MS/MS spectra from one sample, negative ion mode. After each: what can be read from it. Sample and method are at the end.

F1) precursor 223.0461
55.0188 6 C3H3O-
57.0345 20 C3H5O-
59.0139 11 C2H3O2-
71.0139 15 C3H3O2-
72.9931 5 C2HO3-
75.0087 5 C2H3O3-
83.0139 11 C4H3O2-
85.0296 100 C4H5O2-
101.0246 14 C4H5O3-
111.0089 48 C5H3O3-
129.0195 26 C5H5O4-
147.0296 6 C5H7O5-
205.0355 44 C7H9O7-
223.0459 36 C7H11O8- (precursor)
Annotation: Ion C7H11O8-, likely [M-H]- of C7H12O8; structure open. Class: Organooxygen compounds. CE 27.5.
Candidates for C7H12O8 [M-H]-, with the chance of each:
2,3,5-trihydroxy-4-methoxyhexanedioic acid, COC(C(O)C(=O)O)C(O)C(O)C(=O)O: 40%
2,3,5,6-tetrahydroxyheptanedioic acid, O=C(O)C(O)C(O)CC(O)C(O)C(=O)O: 5%
2,3,4,5-tetrahydroxy-3-methylhexanedioic acid, CC(O)(C(O)C(=O)O)C(O)C(O)C(=O)O: 4%
2,3,4,5-tetrahydroxy-2-methylhexanedioic acid, CC(O)(C(=O)O)C(O)C(O)C(O)C(=O)O: 3%
none of these: 48%

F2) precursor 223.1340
57.0345 1 C3H5O-
59.0139 9 C2H3O2-
69.0346 8 C4H5O-
71.0138 2 C3H3O2-
71.0500 1 C4H7O-
85.0658 1 C5H9O-
97.0661 1 C6H9O-
101.0249 2 C4H5O3-
109.0294 1 C6H5O2-
109.0661 2 C7H9O-
121.0299 1 C7H5O2-
125.0967 1 C8H13O-
149.0968 2 C10H13O-
151.0401 1 C8H7O3-
165.0196 1
166.0640 2
167.1079 10 C10H15O2-
177.1290 2 C12H17O-
179.1084 5 C11H15O2-
179.1440 10 C12H19O-
193.0143 3
195.1391 28 C12H19O2-
205.1235 20 C13H17O2-
208.0377 5
223.1341 100 C13H19O3- (precursor)
Annotation: Ion formula C13H19O3-; adduct and structure open. CE 27.5.

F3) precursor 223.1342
57.0345 60 C3H5O-
59.0139 8 C2H3O2-
69.0345 5 C4H5O-
71.0139 10 C3H3O2-
73.0295 13 C3H5O2-
83.0503 6 C5H7O-
85.0296 6 C4H5O2-
93.0347 12 C6H5O-
109.0295 6 C6H5O2-
111.0450 5 C6H7O2-
113.0610 35 C6H9O2-
121.0295 5 C7H5O2-
123.0818 7 C8H11O-
125.0609 5 C7H9O2-
135.0813 8 C9H11O-
137.0608 7 C8H9O2-
137.0975 29 C9H13O-
139.0766 6 C8H11O2-
147.0819 4 C10H11O-
151.0767 8 C9H11O2-
151.1135 8 C10H15O-
153.0923 49 C9H13O2-
161.0972 4 C11H13O-
163.1131 17 C11H15O-
165.0922 34 C10H13O2-
173.0457 4
175.0766 10 C11H11O2-
179.1078 4 C11H15O2-
187.0769 17
187.1129 24 C13H15O-
193.0141 7
193.1231 9 C12H17O2-
205.1234 48 C13H17O2-
208.0383 8
208.1111 13 C12H16O3-•
223.1340 100 C13H19O3- (precursor)
Annotation: Ion formula C13H19O3-; adduct and structure open. CE 27.5.

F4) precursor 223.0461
55.0187 4 C3H3O-
57.0345 18 C3H5O-
59.0139 11 C2H3O2-
71.0139 13 C3H3O2-
72.9932 5 C2HO3-
75.0088 4 C2H3O3-
83.0140 11 C4H3O2-
85.0296 100 C4H5O2-
101.0245 11 C4H5O3-
111.0089 46 C5H3O3-
129.0195 30 C5H5O4-
147.0297 6 C5H7O5-
205.0353 41 C7H9O7-
223.0460 38 C7H11O8- (precursor)
Annotation: Ion C7H11O8-, likely [M-H]- of C7H12O8; structure open. CE 27.5.
Candidates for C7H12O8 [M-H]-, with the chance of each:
2,3,5-trihydroxy-4-methoxyhexanedioic acid, COC(C(O)C(=O)O)C(O)C(O)C(=O)O: 40%
2,3,5,6-tetrahydroxyheptanedioic acid, O=C(O)C(O)C(O)CC(O)C(O)C(=O)O: 5%
2,3,4,5-tetrahydroxy-3-methylhexanedioic acid, CC(O)(C(O)C(=O)O)C(O)C(O)C(=O)O: 4%
2,3,4,5-tetrahydroxy-2-methylhexanedioic acid, CC(O)(C(=O)O)C(O)C(O)C(O)C(=O)O: 3%
none of these: 48%

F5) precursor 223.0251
109.0296 100 C6H5O2-
135.0454 16 C8H7O2-
179.0351 31 C9H7O4-
223.0251 5 C10H7O6- (precursor)
Annotation: Ion C10H7O6-, likely [M-H]- of C10H8O6; structure open. CE 27.5.

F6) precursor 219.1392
59.0138 1 C2H3O2-
61.9884 2
101.0610 1 C5H9O2-
111.0454 5 C6H7O2-
125.0610 2 C7H9O2-
148.0531 2
161.0973 4 C11H13O-
163.0768 4 C10H11O2-
175.0771 1 C11H11O2-
189.0926 5 C12H13O2-
189.1291 2 C13H17O-
201.1289 11 C14H17O-
203.1079 11 C13H15O2-
204.0794 1
204.1158 32 C13H16O2-•
219.1394 100 C14H19O2- (precursor)
Annotation: Ion C14H19O2-, likely [M-H]- of C14H20O2; structure open. CE 27.5.
Candidates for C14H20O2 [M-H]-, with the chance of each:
CC1=C2C(CC1=O)CC1(O)CCC(C)(C)C21: 18%
CC1(C)CCC=CC2=C(O)C(=O)CCC21C: 6%
CC1=CC(=O)C2(C)CC(C)=C(C)CC2C1O: 5%
none of these: 71%

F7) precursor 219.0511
57.0346 18 C3H5O-
59.0139 11 C2H3O2-
69.0345 4 C4H5O-
71.0139 8 C3H3O2-
85.0296 36 C4H5O2-
87.0089 12 C3H3O3-
87.0453 8
97.0296 4
129.0196 100 C5H5O4-
131.0353 6
139.0403 5
219.0512 20 C8H11O7- (precursor)
Annotation: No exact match. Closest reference: 2-keto-3-deoxy-d-gluconic acid, O=C(O)C(=O)CC(O)C(O)CO ([M-H]- 177.0405), shifted by +42.0106 (+C2H2O). Ion C8H11O7-, neutral C8H12O7. Treat the relationship as a lead only. CE 27.5.

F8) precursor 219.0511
57.0345 15 C3H5O-
59.0138 10 C2H3O2-
69.0346 4 C4H5O-
71.0140 6 C3H3O2-
81.0346 4 C5H5O-
85.0296 30 C4H5O2-
87.0088 19 C3H3O3-
87.0453 12 C4H7O2-
97.0297 8 C5H5O2-
125.0246 5 C6H5O3-
129.0195 100 C5H5O4-
131.0353 9 C5H7O4-
139.0402 8 C7H7O3-
219.0508 31 C8H11O7- (precursor)
Annotation: Ion C8H11O7-, likely [M-H]- of C8H12O7; structure open. CE 27.5.
Candidates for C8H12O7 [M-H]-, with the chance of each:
O=C(O)C1(O)CC2OC(CO)C(O1)C2O (in silico): 9%
O=C(O)C(=O)CC1OCC(O)C(O)C1O: 7%
O=C1OC2C(O)CC1(O)OC2C(O)CO: 4%
none of these: 80%

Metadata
Organism listed for the study: Ilex latifolia
Mass spectrometer: Q Exactive
Title: Reference metabolome of Ilex latifolia, several tissues, redundant spectra removed
